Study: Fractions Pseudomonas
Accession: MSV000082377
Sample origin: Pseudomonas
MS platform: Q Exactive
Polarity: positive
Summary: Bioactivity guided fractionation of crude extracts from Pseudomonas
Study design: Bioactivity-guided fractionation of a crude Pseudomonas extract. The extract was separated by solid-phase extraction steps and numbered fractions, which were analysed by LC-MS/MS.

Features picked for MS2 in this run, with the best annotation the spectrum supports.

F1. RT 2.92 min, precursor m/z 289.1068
115.0540 [9999] = C9H7+
133.0645 [6874] = C9H9O+
271.0628 [1368]
131.0489 [1219] = C9H7O+
175.0751 [795] = C11H11O2+
129.0696 [711] = C10H9+
243.0680 [659]
105.0697 [648] = C8H9+
97.0282 [386]
157.0643 [366]
Result: Likely formula C16H16O5 ([M+H]+, ion C16H17O5+). (p = 0.72).
Chance of each structure for C16H16O5 [M+H]+: C#CC(OC1C(O)CC2(O)CC1OC2=O)c1ccccc1: 0.06 | C#CC(OC1CC2(O)CC(OC2=O)C1O)c1ccccc1: 0.05 | something else: 0.89

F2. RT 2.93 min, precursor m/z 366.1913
115.0541 [9999] = C9H7+
133.0645 [4563] = C9H9O+
175.0750 [3603] = C11H11O2+
289.1058 [886] = C16H17O5+ (loss of C3H11NO)
131.0490 [552] = C9H7O+
129.0696 [253]
Result: Formula only (level 4): ion C19H28NO6+; adduct uncertain.

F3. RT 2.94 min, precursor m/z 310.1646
185.0958 [9999] = C13H13O+
231.1014 [7841] = C14H15O3+ (loss of C2H9NO2)
167.0854 [5000] = C13H11+
143.0854 [3964] = C11H11+
133.0644 [3750] = C9H9O+
213.0907 [3637] = C14H13O2+ (loss of C2H11NO3)
171.0801 [2352]
129.0700 [1631] = C10H9+
99.0439 [1611] = C5H7O2+
189.0909 [1393] = C12H13O2+
Result: Likely formula C16H20O5 ([M+NH4]+, ion C16H24NO5+). (p = 0.98)

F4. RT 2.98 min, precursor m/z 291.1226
115.0541 [9999] = C9H7+
133.0646 [6762] = C9H9O+
99.0439 [2817] = C5H7O2+
131.0489 [2076] = C9H7O+
187.0751 [1410] = C12H11O2+
159.0439 [1118] = C10H7O2+
175.0753 [882] = C11H11O2+
155.0852 [754] = C12H11+
183.0804 [749] = C13H11O+
173.0597 [693] = C11H9O2+
Result: Composition C16H19O5+; not identified further. (p = 0.99)

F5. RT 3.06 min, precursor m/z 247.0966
155.0853 [9999] = C12H11+ (loss of C2H4O4)
183.0800 [6489] = C13H11O+ (loss of CH2O2 + H2O)
229.0854 [5869] = C14H13O3+ (loss of H2O)
247.0961 [3462] = precursor
201.0906 [3178] = C13H13O2+ (loss of CH2O2)
133.0646 [2673] = C9H9O+
173.0956 [2307] = C12H13O+ (loss of C2H2O3)
141.0697 [1843] = C11H9+
145.1008 [1814] = C11H13+
129.0697 [1505] = C10H9+
Result: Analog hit: a known compound | C=C1C(=O)OC2C1CC=C(C)C1C(=O)C=C(CO)C12 | [M+H]+ | delta -14.0157 | -CH2. That gives C14H14O4 ([M+H]+). The link is tentative.

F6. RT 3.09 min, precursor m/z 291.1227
155.0853 [9999] = C12H11+
133.0646 [9789] = C9H9O+
115.0541 [8012] = C9H7+
183.0802 [6713] = C13H11O+
87.0440 [5873] = C4H7O2+
229.0856 [5302] = C14H13O3+ (loss of C2H6O2)
201.0904 [3564] = C13H13O2+ (loss of C3H6O3)
141.0696 [2719] = C11H9+
115.0389 [2510] = C5H7O3+
187.0753 [2278] = C12H11O2+
Result: Composition C16H19O5+; not identified further. (p = 0.99)

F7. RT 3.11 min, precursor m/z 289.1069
157.0646 [9999] = C11H9O+
143.0489 [6191] = C10H7O+
185.0595 [5161] = C12H9O2+
181.0645 [4475] = C13H9O+
245.0804 [4355] = C14H13O4+ (loss of C2H4O)
129.0696 [4250] = C10H9+
183.0801 [2403] = C13H11O+
153.0697 [2084] = C12H9+
155.0853 [1797] = C12H11+
85.0284 [1467] = C4H5O2+
Result: Composition C16H17O5+; not identified further. (p = 1.00)

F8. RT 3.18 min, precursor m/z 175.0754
115.0541 [9999] = C9H7+ (loss of C2H4O2)
133.0646 [8422] = C9H9O+ (loss of C2H2O)
105.0698 [1182] = C8H9+ (loss of C3H2O2)
131.0852 [701] = C10H11+ (loss of CO2)
91.0544 [696] = C7H7+ (loss of C4H4O2)
129.0698 [507] = C10H9+ (loss of CH2O2)
88.0218 [470]
130.0322 [438]
131.0487 [360]
103.0540 [309]
Result: Composition C11H11O2+; not identified further. (p = 1.00)

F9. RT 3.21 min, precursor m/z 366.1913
115.0541 [9999] = C9H7+
133.0646 [2873] = C9H9O+
175.0751 [1597] = C11H11O2+
289.1066 [525] = C16H17O5+ (loss of C3H11NO)
131.0490 [239]
Result: Precursor ion composition C19H28NO6+; no structure assigned.

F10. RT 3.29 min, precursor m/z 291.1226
115.0541 [9999] = C9H7+
133.0646 [5175] = C9H9O+
99.0440 [1948] = C5H7O2+
187.0753 [1622] = C12H11O2+
131.0490 [1498] = C9H7O+
159.0437 [1129] = C10H7O2+
155.0851 [785] = C12H11+
175.0749 [737] = C11H11O2+
173.0594 [677] = C11H9O2+
183.0802 [592] = C13H11O+
Result: Composition C16H19O5+; not identified further. (p = 0.99)

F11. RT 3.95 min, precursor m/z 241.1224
181.1009 [9999] = C14H13+ (loss of C2H4O2)
195.1165 [1529] = C15H15+ (loss of CH2O2)
166.0775 [1237] = C13H10+•
241.1223 [760] = precursor
179.0851 [678] = C14H11+ (loss of C2H6O2)
141.0696 [655] = C11H9+
165.0695 [447] = C13H9+ (loss of C3H8O2)
223.1113 [335]
153.0695 [320]
155.0851 [268]
Result: Composition C16H17O2+; not identified further. (p = 1.00)

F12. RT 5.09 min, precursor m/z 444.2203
190.0318 [9999] = C10H8NOS+
426.2087 [3928] = C25H32NO3S+ (loss of H2O)
208.0425 [3908] = C10H10NO2S+
120.0442 [1232] = C7H6NO+
178.0318 [898] = C9H8NOS+
273.1829 [590]
444.2191 [271] = precursor
Result: Likely formula C25H33NO4S ([M+H]+, ion C25H34NO4S+). (p = 0.97)

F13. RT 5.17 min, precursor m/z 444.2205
190.0319 [9999] = C10H8NOS+
426.2095 [5898] = C25H32NO3S+ (loss of H2O)
208.0425 [5029] = C10H10NO2S+
120.0442 [1443] = C7H6NO+
178.0319 [1126] = C9H8NOS+
444.2183 [812] = precursor
273.1847 [580] = C18H25O2+
249.1847 [369]
163.0209 [258]
165.0914 [239]
Result: Likely formula C25H33NO4S ([M+H]+, ion C25H34NO4S+). (p = 0.97)

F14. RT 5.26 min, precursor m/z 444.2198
190.0318 [9999] = C10H8NOS+
426.2090 [5497] = C25H32NO3S+ (loss of H2O)
208.0423 [4567] = C10H10NO2S+
120.0442 [1181] = C7H6NO+
178.0316 [909] = C9H8NOS+
444.2193 [662] = precursor
273.1847 [521] = C18H25O2+
199.0723 [382]
249.1844 [332]
299.1607 [261]
Result: Likely formula C25H33NO4S ([M+H]+, ion C25H34NO4S+). (p = 0.97)

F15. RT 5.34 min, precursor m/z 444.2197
190.0318 [9999] = C10H8NOS+
426.2092 [5043] = C25H32NO3S+ (loss of H2O)
208.0424 [4704] = C10H10NO2S+
120.0442 [1277] = C7H6NO+
178.0319 [904] = C9H8NOS+
273.1843 [621] = C18H25O2+
444.2196 [619] = precursor
249.1845 [326]
237.1846 [212]
165.0909 [200]
Result: Likely formula C25H33NO4S ([M+H]+, ion C25H34NO4S+). (p = 0.97)

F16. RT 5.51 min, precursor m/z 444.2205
190.0319 [9999] = C10H8NOS+
426.2092 [5888] = C25H32NO3S+ (loss of H2O)
208.0424 [5000] = C10H10NO2S+
120.0443 [1518] = C7H6NO+
178.0319 [948] = C9H8NOS+
444.2208 [720] = precursor
273.1846 [683] = C18H25O2+
249.1840 [324]
165.0908 [279]
Result: Likely formula C25H33NO4S ([M+H]+, ion C25H34NO4S+). (p = 0.97)

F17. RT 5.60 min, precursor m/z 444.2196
190.0318 [9999] = C10H8NOS+
426.2092 [5917] = C25H32NO3S+ (loss of H2O)
208.0424 [4682] = C10H10NO2S+
120.0442 [1283] = C7H6NO+
178.0317 [1028] = C9H8NOS+
444.2195 [652] = precursor
273.1842 [525] = C18H25O2+
249.1832 [287]
237.1839 [268]
Result: Likely formula C25H33NO4S ([M+H]+, ion C25H34NO4S+). (p = 0.97)

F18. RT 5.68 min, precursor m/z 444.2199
190.0318 [9999] = C10H8NOS+
426.2093 [5009] = C25H32NO3S+ (loss of H2O)
208.0424 [4172] = C10H10NO2S+
120.0442 [1286] = C7H6NO+
178.0318 [920] = C9H8NOS+
444.2195 [633] = precursor
273.1843 [578] = C18H25O2+
249.1845 [364]
237.1845 [225]
Result: Likely formula C25H33NO4S ([M+H]+, ion C25H34NO4S+). (p = 0.97)

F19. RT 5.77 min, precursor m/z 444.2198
190.0319 [9999] = C10H8NOS+
426.2092 [6396] = C25H32NO3S+ (loss of H2O)
208.0425 [4963] = C10H10NO2S+
120.0442 [1165] = C7H6NO+
178.0320 [780] = C9H8NOS+
444.2196 [707] = precursor
273.1847 [589] = C18H25O2+
249.1844 [391]
237.1843 [231]
Result: Likely formula C25H33NO4S ([M+H]+, ion C25H34NO4S+). (p = 0.97)

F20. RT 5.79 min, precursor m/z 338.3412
338.3412 [9999] = precursor
83.0856 [4379] = C6H11+
97.1012 [4262] = C7H13+
321.3145 [3847] = C22H41O+ (loss of NH3)
303.3032 [3772] = C22H39+ (loss of H2O + NH3)
95.0856 [3625] = C7H11+
81.0699 [2851] = C6H9+
135.1165 [2068] = C10H15+
109.1010 [2036] = C8H13+
121.1010 [2018] = C9H13+
Result: Composition C22H44NO+; not identified further. (p = 1.00)

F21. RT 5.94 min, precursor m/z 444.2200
190.0320 [9999] = C10H8NOS+
426.2095 [4751] = C25H32NO3S+ (loss of H2O)
208.0426 [4299] = C10H10NO2S+
120.0443 [1198] = C7H6NO+
178.0320 [922] = C9H8NOS+
444.2202 [601] = precursor
273.1846 [512] = C18H25O2+
237.1850 [248]
249.1854 [248]
165.0910 [205]
Result: Likely formula C25H33NO4S ([M+H]+, ion C25H34NO4S+). (p = 0.97)

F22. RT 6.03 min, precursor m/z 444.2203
190.0319 [9999] = C10H8NOS+
426.2094 [5615] = C25H32NO3S+ (loss of H2O)
208.0425 [4953] = C10H10NO2S+
120.0443 [1340] = C7H6NO+
178.0320 [926] = C9H8NOS+
444.2205 [611] = precursor
273.1845 [594] = C18H25O2+
237.1846 [324]
249.1853 [311]
165.0909 [210]
Result: Likely formula C25H33NO4S ([M+H]+, ion C25H34NO4S+). (p = 0.97)

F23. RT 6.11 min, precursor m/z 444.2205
190.0319 [9999] = C10H8NOS+
426.2094 [5532] = C25H32NO3S+ (loss of H2O)
208.0425 [4812] = C10H10NO2S+
120.0443 [1196] = C7H6NO+
178.0321 [839] = C9H8NOS+
444.2204 [713] = precursor
273.1848 [579] = C18H25O2+
249.1846 [313]
237.1846 [223]
165.0912 [209]
Result: Likely formula C25H33NO4S ([M+H]+, ion C25H34NO4S+). (p = 0.97)

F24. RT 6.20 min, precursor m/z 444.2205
190.0319 [9999] = C10H8NOS+
426.2094 [5126] = C25H32NO3S+ (loss of H2O)
208.0425 [4282] = C10H10NO2S+
120.0443 [1225] = C7H6NO+
178.0320 [846] = C9H8NOS+
444.2197 [616] = precursor
273.1846 [569] = C18H25O2+
249.1844 [241]
165.0911 [227]
237.1843 [222]
Result: Likely formula C25H33NO4S ([M+H]+, ion C25H34NO4S+). (p = 0.97)

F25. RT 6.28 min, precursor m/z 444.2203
190.0320 [9999] = C10H8NOS+
426.2093 [5952] = C25H32NO3S+ (loss of H2O)
208.0426 [4914] = C10H10NO2S+
120.0443 [1227] = C7H6NO+
178.0322 [887] = C9H8NOS+
444.2192 [782] = precursor
273.1845 [621] = C18H25O2+
249.1853 [426] = C16H25O2+
165.0909 [286]
237.1837 [281]
Result: Likely formula C25H33NO4S ([M+H]+, ion C25H34NO4S+). (p = 0.97)

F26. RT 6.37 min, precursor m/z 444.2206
190.0319 [9999] = C10H8NOS+
426.2096 [4563] = C25H32NO3S+ (loss of H2O)
208.0426 [4336] = C10H10NO2S+
120.0443 [1267] = C7H6NO+
178.0318 [911] = C9H8NOS+
444.2204 [568] = precursor
273.1854 [556] = C18H25O2+
249.1849 [386]
165.0907 [285]
237.1845 [202]
Result: Likely formula C25H33NO4S ([M+H]+, ion C25H34NO4S+). (p = 0.97)

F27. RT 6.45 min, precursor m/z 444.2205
190.0318 [9999] = C10H8NOS+
426.2089 [4980] = C25H32NO3S+ (loss of H2O)
208.0424 [4636] = C10H10NO2S+
120.0443 [1166] = C7H6NO+
178.0320 [817] = C9H8NOS+
444.2200 [576] = precursor
273.1848 [545] = C18H25O2+
249.1845 [340]
165.0909 [223]
237.1848 [218]
Result: Likely formula C25H33NO4S ([M+H]+, ion C25H34NO4S+). (p = 0.97)

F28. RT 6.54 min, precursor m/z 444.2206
190.0320 [9999] = C10H8NOS+
426.2095 [5898] = C25H32NO3S+ (loss of H2O)
208.0426 [4621] = C10H10NO2S+
120.0444 [1180] = C7H6NO+
178.0320 [969] = C9H8NOS+
444.2202 [692] = precursor
273.1848 [539] = C18H25O2+
249.1849 [293]
237.1851 [262]
Result: Likely formula C25H33NO4S ([M+H]+, ion C25H34NO4S+). (p = 0.97)

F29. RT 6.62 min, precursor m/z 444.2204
190.0319 [9999] = C10H8NOS+
426.2092 [4514] = C25H32NO3S+ (loss of H2O)
208.0426 [4018] = C10H10NO2S+
120.0442 [1302] = C7H6NO+
178.0322 [851] = C9H8NOS+
273.1838 [638] = C18H25O2+
444.2201 [532] = precursor
249.1843 [349]
165.0911 [250]
163.0211 [201]
Result: Likely formula C25H33NO4S ([M+H]+, ion C25H34NO4S+). (p = 0.97)

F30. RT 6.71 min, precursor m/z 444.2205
190.0320 [9999] = C10H8NOS+
426.2096 [4814] = C25H32NO3S+ (loss of H2O)
208.0426 [4555] = C10H10NO2S+
120.0443 [1410] = C7H6NO+
178.0321 [986] = C9H8NOS+
273.1848 [633] = C18H25O2+
444.2206 [518] = precursor
249.1846 [325]
203.1061 [290]
237.1844 [281]
Result: Likely formula C25H33NO4S ([M+H]+, ion C25H34NO4S+). (p = 0.97)

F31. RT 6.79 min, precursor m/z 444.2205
190.0319 [9999] = C10H8NOS+
426.2095 [6074] = C25H32NO3S+ (loss of H2O)
208.0425 [4775] = C10H10NO2S+
120.0443 [1301] = C7H6NO+
178.0319 [815] = C9H8NOS+
444.2203 [732] = precursor
273.1845 [608] = C18H25O2+
249.1852 [352]
237.1846 [277]
Result: Likely formula C25H33NO4S ([M+H]+, ion C25H34NO4S+). (p = 0.97)

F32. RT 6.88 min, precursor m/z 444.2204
190.0318 [9999] = C10H8NOS+
426.2090 [5366] = C25H32NO3S+ (loss of H2O)
208.0424 [4621] = C10H10NO2S+
120.0443 [1283] = C7H6NO+
178.0319 [915] = C9H8NOS+
444.2202 [602] = precursor
273.1843 [556] = C18H25O2+
249.1833 [341]
165.0911 [225]
237.1843 [223]
Result: Likely formula C25H33NO4S ([M+H]+, ion C25H34NO4S+). (p = 0.97)

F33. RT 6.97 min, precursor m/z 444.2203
190.0319 [9999] = C10H8NOS+
426.2095 [5400] = C25H32NO3S+ (loss of H2O)
208.0426 [5288] = C10H10NO2S+
120.0443 [1164] = C7H6NO+
178.0320 [854] = C9H8NOS+
444.2191 [612] = precursor
273.1837 [478] = C18H25O2+
249.1853 [437] = C16H25O2+
237.1852 [209]
165.0907 [206]
Result: Likely formula C25H33NO4S ([M+H]+, ion C25H34NO4S+). (p = 0.97)

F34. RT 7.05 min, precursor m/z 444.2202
190.0318 [9999] = C10H8NOS+
426.2092 [5107] = C25H32NO3S+ (loss of H2O)
208.0424 [4875] = C10H10NO2S+
120.0443 [1328] = C7H6NO+
178.0321 [848] = C9H8NOS+
273.1846 [582] = C18H25O2+
444.2209 [578] = precursor
249.1846 [359]
165.0910 [242]
237.1848 [216]
Result: Likely formula C25H33NO4S ([M+H]+, ion C25H34NO4S+). (p = 0.97)

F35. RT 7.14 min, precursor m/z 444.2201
190.0318 [9999] = C10H8NOS+
426.2093 [4453] = C25H32NO3S+ (loss of H2O)
208.0425 [4357] = C10H10NO2S+
120.0443 [1257] = C7H6NO+
178.0320 [1034] = C9H8NOS+
273.1848 [678] = C18H25O2+
444.2216 [574] = precursor
249.1853 [413] = C16H25O2+
237.1841 [239]
203.1058 [205]
Result: Likely formula C25H33NO4S ([M+H]+, ion C25H34NO4S+). (p = 0.97)

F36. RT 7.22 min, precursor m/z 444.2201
190.0318 [9999] = C10H8NOS+
426.2090 [5209] = C25H32NO3S+ (loss of H2O)
208.0425 [3991] = C10H10NO2S+
120.0443 [1263] = C7H6NO+
178.0318 [1041] = C9H8NOS+
444.2194 [905] = precursor
273.1840 [557] = C18H25O2+
237.1848 [252]
249.1849 [245]
Result: Likely formula C25H33NO4S ([M+H]+, ion C25H34NO4S+). (p = 0.97)

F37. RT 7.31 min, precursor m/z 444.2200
190.0319 [9999] = C10H8NOS+
426.2094 [5566] = C25H32NO3S+ (loss of H2O)
208.0425 [4550] = C10H10NO2S+
120.0442 [1499] = C7H6NO+
178.0318 [1005] = C9H8NOS+
444.2172 [643] = precursor
273.1841 [543] = C18H25O2+
249.1844 [277]
237.1845 [245]
Result: Likely formula C25H33NO4S ([M+H]+, ion C25H34NO4S+). (p = 0.97)

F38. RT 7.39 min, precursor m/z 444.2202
190.0318 [9999] = C10H8NOS+
426.2092 [5517] = C25H32NO3S+ (loss of H2O)
208.0424 [4572] = C10H10NO2S+
120.0443 [870] = C7H6NO+
178.0316 [820] = C9H8NOS+
273.1838 [669] = C18H25O2+
444.2184 [668] = precursor
249.1843 [449] = C16H25O2+
237.1849 [245]
Result: Likely formula C25H33NO4S ([M+H]+, ion C25H34NO4S+). (p = 0.97)
